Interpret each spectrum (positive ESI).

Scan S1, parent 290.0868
(84.045, 100) <C4H6NO+> / (85.029, 14) <C4H5O2+> / (87.008, 6) <C3H3O3+> / (103.039, 16) <C4H7O3+> / (126.055, 22) <C6H8NO2+> / (129.018, 6) <C5H5O4+> / (168.066, 5) <C8H10NO3+> / (189.040, 6) <C7H9O6+> / (290.087, 14) <C11H16NO8+ precursor>
Ion formula C11H16NO8+; adduct and structure open. Energy setting: 27.5.

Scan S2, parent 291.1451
(70.066, 5) <C4H8N+> / (72.082, 20) <C4H10N+> / (105.034, 11) <C7H5O+> / (114.103, 11) <C5H12N3+> / (115.087, 9) <C5H11N2O+> / (133.029, 71) <C8H5O2+> / (134.060, 24) <C8H8NO+> / (150.055, 7) <C8H8NO2+> / (162.055, 6) <C9H8NO2+> / (203.118, 14) <C12H15N2O+ loss of C2H4N2O2> / (204.102, 60) <C12H14NO2+ loss of C2H5N3O> / (246.124, 20) <C13H16N3O2+ loss of CH3NO> / (263.150, 100) <C13H19N4O2+ loss of CO> / (291.145, 43) <C14H19N4O3+ precursor>
C14H19N4O3+; most likely C14H18N4O3 as [M+H]+. No structure assigned. Energy setting: 27.5.

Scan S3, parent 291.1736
(61.012, 14) <C2H5S+> / (84.081, 79) <C5H10N+> / (132.084, 100) <C6H14NS+> / (134.997, 4) / (291.173, 16) <C13H27N2O3S+ precursor>
C13H27N2O3S+; most likely C13H26N2O3S as [M+H]+. No structure assigned. Class: Carboxylic acids and derivatives. Energy setting: 27.5.

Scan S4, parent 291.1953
(79.055, 26) <C6H7+> / (81.071, 32) <C6H9+> / (91.055, 22) <C7H7+> / (93.070, 41) <C7H9+> / (95.086, 21) <C7H11+> / (105.070, 34) <C8H9+> / (107.086, 26) <C8H11+> / (109.065, 31) <C7H9O+> / (121.101, 50) <C9H13+> / (149.096, 22) <C10H13O+> / (151.075, 29) / (167.107, 100) <C10H15O2+> / (273.185, 21) <C18H25O2+ loss of H2O> / (291.195, 50) <C18H27O3+ precursor>
Level 3: related to FA 18:4;O, with -H2 (-2.0157 Da). That gives C18H26O3 ([M+H]+). The link is tentative. Energy setting: 27.5.

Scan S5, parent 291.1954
(67.055, 22) <C5H7+> / (79.055, 41) <C6H7+> / (81.071, 36) <C6H9+> / (91.055, 31) <C7H7+> / (93.070, 30) <C7H9+> / (95.086, 20) <C7H11+> / (105.070, 21) <C8H9+> / (107.050, 25) <C7H7O+> / (107.086, 33) <C8H11+> / (109.065, 56) <C7H9O+> / (131.086, 19) <C10H11+> / (135.081, 100) <C9H11O+> / (273.185, 26) <C18H25O2+ loss of H2O> / (291.196, 65) <C18H27O3+ precursor>
Ion formula C18H27O3+; adduct and structure open. Energy setting: 27.5.

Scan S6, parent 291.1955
(67.055, 26) <C5H7+> / (79.055, 37) <C6H7+> / (81.071, 36) <C6H9+> / (91.055, 32) <C7H7+> / (93.070, 28) <C7H9+> / (105.070, 28) <C8H9+> / (109.065, 40) <C7H9O+> / (119.086, 21) <C9H11+> / (121.065, 19) <C8H9O+> / (131.086, 20) <C10H11+> / (135.081, 27) <C9H11O+> / (149.096, 31) <C10H13O+> / (273.185, 33) <C18H25O2+ loss of H2O> / (291.195, 100) <C18H27O3+ precursor>
Ion formula C18H27O3+; adduct and structure open. Energy setting: 27.5.

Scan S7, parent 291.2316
(55.055, 24) <C4H7+> / (67.055, 39) <C5H7+> / (69.071, 24) <C5H9+> / (79.055, 62) <C6H7+> / (81.071, 53) <C6H9+> / (91.055, 31) <C7H7+> / (93.070, 99) <C7H9+> / (95.086, 41) <C7H11+> / (107.086, 61) <C8H11+> / (119.086, 21) <C9H11+> / (121.101, 57) <C9H13+> / (135.117, 61) <C10H15+> / (149.133, 39) <C11H17+> / (291.232, 100) <C19H31O2+ precursor>
Ion formula C19H31O2+; adduct and structure open. Class: Fatty Acyls. Energy setting: 27.5.

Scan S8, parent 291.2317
(55.055, 16) <C4H7+> / (67.055, 41) <C5H7+> / (69.071, 16) <C5H9+> / (79.055, 67) <C6H7+> / (81.071, 49) <C6H9+> / (91.055, 25) <C7H7+> / (93.070, 100) <C7H9+> / (95.086, 34) <C7H11+> / (105.070, 18) <C8H9+> / (107.086, 59) <C8H11+> / (121.101, 52) <C9H13+> / (135.117, 55) <C10H15+> / (149.133, 34) <C11H17+> / (291.232, 65) <C19H31O2+ precursor>
Ion formula C19H31O2+; adduct and structure open. Energy setting: 27.5.

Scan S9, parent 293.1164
(61.011, 14) <C2H5S+> / (72.045, 13) <C3H6NO+> / (78.038, 26) <C2H8NS+> / (85.029, 17) <C4H5O2+> / (99.045, 13) <C5H7O2+> / (102.038, 40) <C4H8NS+> / (103.039, 32) <C4H7O3+> / (126.055, 35) <C6H8NO2+> / (127.039, 10) <C6H7O3+> / (131.064, 19) <C5H11N2S+> / (132.048, 16) <C5H10NOS+> / (149.074, 100) <C5H13N2OS+> / (180.066, 26) <C9H10NO3+> / (293.117, 73) <C11H21N2O5S+ precursor>
Ion formula C11H21N2O5S+; adduct and structure open. Energy setting: 27.5.

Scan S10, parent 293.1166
(61.011, 14) <C2H5S+> / (72.045, 16) <C3H6NO+> / (78.038, 32) <C2H8NS+> / (85.029, 18) <C4H5O2+> / (99.045, 14) <C5H7O2+> / (102.038, 48) <C4H8NS+> / (103.039, 37) <C4H7O3+> / (126.055, 38) <C6H8NO2+> / (127.039, 16) <C6H7O3+> / (131.064, 22) <C5H11N2S+> / (132.048, 19) <C5H10NOS+> / (149.074, 100) <C5H13N2OS+> / (180.066, 27) <C9H10NO3+> / (293.117, 70) <C11H21N2O5S+ precursor>
Ion formula C11H21N2O5S+; adduct and structure open. Energy setting: 27.5.

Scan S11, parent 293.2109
(55.055, 17) <C4H7+> / (67.055, 32) <C5H7+> / (69.071, 26) <C5H9+> / (79.055, 25) <C6H7+> / (81.071, 45) <C6H9+> / (91.055, 22) <C7H7+> / (93.070, 30) <C7H9+> / (95.086, 26) <C7H11+> / (105.070, 31) <C8H9+> / (107.086, 19) <C8H11+> / (133.101, 19) <C10H13+> / (257.190, 15) <C18H25O+ loss of 2 H2O> / (275.201, 100) <C18H27O2+ loss of H2O> / (293.211, 29) <C18H29O3+ precursor>
Ion formula C18H29O3+; adduct and structure open. Energy setting: 27.5.

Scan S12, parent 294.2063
(122.036, 7) / (137.060, 100) <C8H9O2+>
Ion formula C17H28NO3+; adduct and structure open. Class: Phenols. Energy setting: 27.5.

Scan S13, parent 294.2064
(122.036, 7) / (137.060, 100) <C8H9O2+>
Ion formula C17H28NO3+; adduct and structure open. Class: Phenols. Energy setting: 27.5.

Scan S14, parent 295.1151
(56.050, 5) <C3H6N+> / (74.061, 5) <C3H8NO+> / (91.055, 5) <C7H7+> / (116.071, 6) <C5H10NO2+> / (119.036, 5) <C5H3N4+> / (120.081, 7) <C8H10N+> / (134.081, 22) <C5H12NO3+> / (136.062, 100) <C5H6N5+> / (136.076, 14) <C8H10NO+> / (162.041, 45) <C6H4N5O+> / (165.070, 4) / (221.060, 11) / (249.055, 10) / (295.114, 7) <C11H15N6O4+ precursor>
C11H15N6O4+; most likely C11H14N6O4 as [M+H]+. No structure assigned. Energy setting: 27.5.
Chance of each structure for C11H14N6O4 [M+H]+: COC(=O)C(NC(=O)Nc1ncnc2nc[nH]c12)C(C)O (in silico) 21%; none of these 79%

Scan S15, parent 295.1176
(69.034, 14) <C4H5O+> / (91.055, 9) <C7H7+> / (105.070, 9) <C8H9+> / (119.086, 9) <C9H11+> / (137.096, 24) <C9H13O+> / (145.101, 11) <C11H13+> / (146.060, 8) / (147.081, 16) <C10H11O+> / (171.080, 9) <C12H11O+> / (173.096, 15) <C12H13O+> / (185.096, 13) <C13H13O+> / (213.091, 9) <C14H13O2+ loss of CH6O4> / (231.101, 9) <C14H15O3+ loss of CH2O2 + H2O> / (295.118, 100) <C15H19O6+ precursor>
C15H19O6+; most likely C15H18O6 as [M+H]+. No structure assigned. Energy setting: 27.5.
Chance of each structure for C15H18O6 [M+H]+: Tutin, C=C(C)C1C2OC(=O)C1C1(O)C3OC3C3(CO3)C1(C)C2O 11%; Pentalenolactone O, CC1=CC23C(COC(=O)C2(O)CO)C(C(=O)O)=CC3C1C 4%; none of these 85%

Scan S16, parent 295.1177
(69.034, 12) <C4H5O+> / (91.055, 8) <C7H7+> / (105.070, 9) <C8H9+> / (119.086, 10) <C9H11+> / (137.096, 25) <C9H13O+> / (145.101, 11) <C11H13+> / (147.080, 17) <C10H11O+> / (171.080, 9) <C12H11O+> / (173.096, 17) <C12H13O+> / (185.096, 13) <C13H13O+> / (213.091, 8) <C14H13O2+ loss of CH6O4> / (231.102, 10) <C14H15O3+ loss of CH2O2 + H2O> / (249.112, 10) <C14H17O4+ loss of CH2O2> / (295.118, 100) <C15H19O6+ precursor>
C15H19O6+; most likely C15H18O6 as [M+H]+. No structure assigned. Energy setting: 27.5.
Chance of each structure for C15H18O6 [M+H]+: Tutin, C=C(C)C1C2OC(=O)C1C1(O)C3OC3C3(CO3)C1(C)C2O 11%; Pentalenolactone O, CC1=CC23C(COC(=O)C2(O)CO)C(C(=O)O)=CC3C1C 4%; none of these 85%

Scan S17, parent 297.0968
(69.034, 12) <C4H5O+> / (85.029, 7) <C4H5O2+> / (107.050, 100) <C7H7O+> / (127.039, 9) <C6H7O3+>
Ion formula C14H17O7+; adduct and structure open. Energy setting: 27.5.

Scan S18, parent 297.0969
(69.034, 10) <C4H5O+> / (81.034, 5) <C5H5O+> / (85.029, 7) <C4H5O2+> / (97.029, 13) <C5H5O2+> / (107.050, 100) <C7H7O+> / (127.039, 6) <C6H7O3+>
Ion formula C14H17O7+; adduct and structure open. Energy setting: 27.5.

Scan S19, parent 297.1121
(55.019, 32) <C3H3O+> / (95.050, 17) <C6H7O+> / (107.050, 100) <C7H7O+> / (123.044, 17) <C7H7O2+> / (131.049, 58) <C9H7O+> / (132.057, 13) <C9H8O+•> / (145.065, 15) <C10H9O+> / (147.044, 17) <C9H7O2+> / (215.086, 16) <C17H11+ loss of CH6O4> / (233.096, 16) <C17H13O+ loss of CH2O2 + H2O> / (261.091, 41) <C18H13O2+ loss of 2 H2O> / (267.102, 58) <C17H15O3+ loss of CH2O> / (279.102, 74) <C18H15O3+ loss of H2O> / (297.112, 17) <C18H17O4+ precursor>
Ion formula C18H17O4+; adduct and structure open. Energy setting: 27.5.

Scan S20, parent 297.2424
(57.071, 41) <C4H9+> / (67.055, 67) <C5H7+> / (69.071, 39) <C5H9+> / (71.086, 77) <C5H11+> / (81.071, 98) <C6H9+> / (85.102, 78) <C6H13+> / (91.055, 38) <C7H7+> / (95.086, 67) <C7H11+> / (99.081, 52) <C6H11O+> / (105.070, 38) <C8H9+> / (113.097, 93) <C7H13O+> / (133.101, 48) <C10H13+> / (147.117, 39) <C11H15+> / (279.232, 100) <C18H31O2+ loss of H2O>
Ion formula C18H33O3+; adduct and structure open. Energy setting: 27.5.

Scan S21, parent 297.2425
(67.055, 52) <C5H7+> / (71.086, 100) <C5H11+> / (81.071, 77) <C6H9+> / (93.071, 35) <C7H9+> / (95.086, 49) <C7H11+> / (98.976, 56) / (99.081, 95) <C6H11O+> / (113.096, 32) <C7H13O+> / (116.986, 91) / (134.997, 95) / (147.117, 47) <C11H15+> / (274.975, 88) / (279.232, 75) <C18H31O2+ loss of H2O> / (292.986, 90)
Ion formula C18H33O3+; adduct and structure open. Energy setting: 27.5.

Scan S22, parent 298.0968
(61.012, 5) <C2H5S+> / (136.062, 100) <C5H6N5+ protonated adenine>
Neutral formula C11H15N5O3S ([M+H]+); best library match 5'-methylthioadenosine, SMILES CSCC1OC(n2cnc3c(N)ncnc32)C(O)C1O. Class: 5-deoxyribonucleosides. Energy setting: 27.5.

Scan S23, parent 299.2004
(91.055, 27) <C7H7+> / (95.086, 6) <C7H11+> / (105.070, 15) <C8H9+> / (107.086, 5) <C8H11+> / (116.062, 7) / (119.049, 7) <C8H7O+> / (119.086, 15) <C9H11+> / (121.102, 6) <C9H13+> / (129.070, 8) <C10H9+> / (131.086, 40) <C10H11+> / (159.080, 100) <C11H11O+> / (171.117, 6) <C13H15+> / (281.190, 25) <C20H25O+ loss of H2O> / (299.201, 38) <C20H27O2+ precursor>
Ion formula C20H27O2+; adduct and structure open. Energy setting: 27.5.

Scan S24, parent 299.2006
(91.055, 28) <C7H7+> / (93.070, 7) <C7H9+> / (95.086, 9) <C7H11+> / (105.070, 20) <C8H9+> / (107.086, 9) <C8H11+> / (116.062, 8) / (119.086, 17) <C9H11+> / (121.101, 7) <C9H13+> / (129.070, 11) <C10H9+> / (131.086, 43) <C10H11+> / (157.101, 7) <C12H13+> / (159.080, 100) <C11H11O+> / (281.190, 21) <C20H25O+ loss of H2O> / (299.200, 45) <C20H27O2+ precursor>
Ion formula C20H27O2+; adduct and structure open. Energy setting: 27.5.

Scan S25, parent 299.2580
(55.055, 66) <C4H7+> / (57.071, 78) <C4H9+> / (67.055, 67) <C5H7+> / (69.071, 95) <C5H9+> / (71.086, 83) <C5H11+> / (81.071, 100) <C6H9+> / (83.086, 87) <C6H11+> / (91.055, 38) <C7H7+> / (93.070, 42) <C7H9+> / (95.086, 97) <C7H11+> / (97.102, 44) <C7H13+> / (109.101, 41) <C8H13+> / (147.117, 33) <C11H15+> / (245.227, 34) <C18H29+ loss of 3 H2O>
Ion formula C18H35O3+; adduct and structure open. Energy setting: 27.5.

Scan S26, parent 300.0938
(136.062, 100) <C5H6N5+> / (151.062, 7) <C6H7N4O+> / (164.057, 6) / (168.088, 11) <C6H10N5O+> / (178.072, 20) / (300.094, 5) <C10H14N5O6+ precursor>
C10H14N5O6+; most likely C10H13N5O6 as [M+H]+. No structure assigned. Energy setting: 27.5.

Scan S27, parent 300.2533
(55.055, 18) <C4H7+> / (67.055, 28) <C5H7+> / (69.071, 18) <C5H9+> / (79.055, 14) <C6H7+> / (81.071, 52) <C6H9+> / (83.086, 12) <C6H11+> / (91.055, 9) <C7H7+> / (93.070, 12) <C7H9+> / (95.086, 54) <C7H11+> / (119.086, 12) <C9H11+> / (161.132, 21) <C12H17+> / (179.143, 10) / (241.180, 62) <C14H25O3+ loss of C3H9N> / (300.253, 100) <C17H34NO3+ precursor>
C17H34NO3+; most likely C17H34NO3 as [M]+. No structure assigned. Energy setting: 27.5.

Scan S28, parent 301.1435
(55.055, 12) <C4H7+> / (67.055, 10) <C5H7+> / (69.071, 28) <C5H9+> / (79.055, 12) <C6H7+> / (83.050, 14) <C5H7O+> / (93.070, 12) <C7H9+> / (95.086, 12) <C7H11+> / (135.044, 17) <C8H7O2+> / (139.112, 30) <C9H15O+> / (145.028, 14) <C9H5O2+> / (163.039, 100) <C9H7O3+> / (258.053, 12) / (286.047, 14) / (301.143, 13) <C18H21O4+ precursor>
Ion formula C18H21O4+; adduct and structure open. Energy setting: 27.5.

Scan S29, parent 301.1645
(67.055, 95) <C5H7+> / (79.055, 100) <C6H7+> / (81.071, 85) <C6H9+> / (91.055, 65) <C7H7+> / (93.070, 87) <C7H9+> / (107.050, 63) <C7H7O+> / (107.086, 52) <C8H11+> / (111.044, 52) <C6H7O2+> / (121.101, 80) <C9H13+> / (135.117, 64) <C10H15+> / (145.101, 83) <C11H13+> / (163.112, 94) <C11H15O+> / (173.096, 48) <C12H13O+> / (301.165, 89) <C15H25O6+ precursor>
Ion formula C15H25O6+; adduct and structure open. Energy setting: 27.5.

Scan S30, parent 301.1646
(67.055, 99) <C5H7+> / (79.055, 84) <C6H7+> / (81.071, 62) <C6H9+> / (91.055, 52) <C7H7+> / (93.070, 89) <C7H9+> / (107.049, 64) <C7H7O+> / (121.101, 88) <C9H13+> / (135.117, 64) <C10H15+> / (145.101, 75) <C11H13+> / (163.112, 92) <C11H15O+> / (191.107, 53) <C12H15O2+> / (258.052, 52) / (286.048, 75) / (301.165, 100) <C15H25O6+ precursor>
Ion formula C15H25O6+; adduct and structure open. Energy setting: 27.5.

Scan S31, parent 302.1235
(67.055, 34) <C5H7+> / (69.034, 20) <C4H5O+> / (69.071, 43) <C5H9+> / (85.029, 56) <C4H5O2+> / (95.050, 47) <C6H7O+> / (97.029, 45) <C5H5O2+> / (109.029, 9) <C6H5O2+> / (112.076, 33) <C6H10NO+> / (127.039, 10) <C6H7O3+> / (140.071, 100) <C7H10NO2+> / (154.087, 8) <C8H12NO2+> / (182.081, 70) <C9H12NO3+> / (206.081, 15) <C11H12NO3+ loss of C2H8O4> / (248.092, 12) <C13H14NO4+ loss of 3 H2O>
Ion formula C13H20NO7+; adduct and structure open. Energy setting: 27.5.

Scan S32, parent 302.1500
(70.066, 41) / (86.097, 5) / (98.976, 5) / (114.055, 23) / (116.071, 20) / (130.065, 20) / (132.081, 51) <C9H10N+> / (142.065, 7) / (144.081, 17) <C10H10N+> / (159.092, 100) <C10H11N2+> / (160.076, 6) / (170.060, 27) <C11H8NO+> / (285.123, 48) <C16H17N2O3+ loss of NH3> / (302.149, 5) <C16H20N3O3+ precursor>
[M+H]+ of C16H19N3O3. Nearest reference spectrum trp-pro, NC(Cc1c[nH]c2ccccc12)C(=O)N1CCCC1C(=O)O; the fit is partial, so an isomer is as likely. Energy setting: 27.5.

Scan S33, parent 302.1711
(68.050, 9) <C4H6N+> / (70.066, 8) <C4H8N+> / (86.061, 100) <C4H8NO+> / (86.097, 8) <C5H12N+> / (143.082, 37) <C6H11N2O2+> / (171.076, 34) <C7H11N2O3+> / (245.150, 18) <C11H21N2O4+ loss of C2H3NO> / (302.170, 5) <C13H24N3O5+ precursor>
C13H24N3O5+; most likely C13H23N3O5 as [M+H]+. No structure assigned. Class: Carboxylic acids and derivatives. Energy setting: 27.5.
Chance of each structure for C13H23N3O5 [M+H]+: CC(C)CC(NC(=O)CNC(=O)C1CC(O)CN1)C(=O)O (in silico) 10%; CCC(C)C(NC(=O)CNC(=O)C1CC(O)CN1)C(=O)O (in silico) 6%; none of these 84%

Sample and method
Organism listed for the study: Taraxacum mongolicum
Mass spectrometer: Q Exactive
Project: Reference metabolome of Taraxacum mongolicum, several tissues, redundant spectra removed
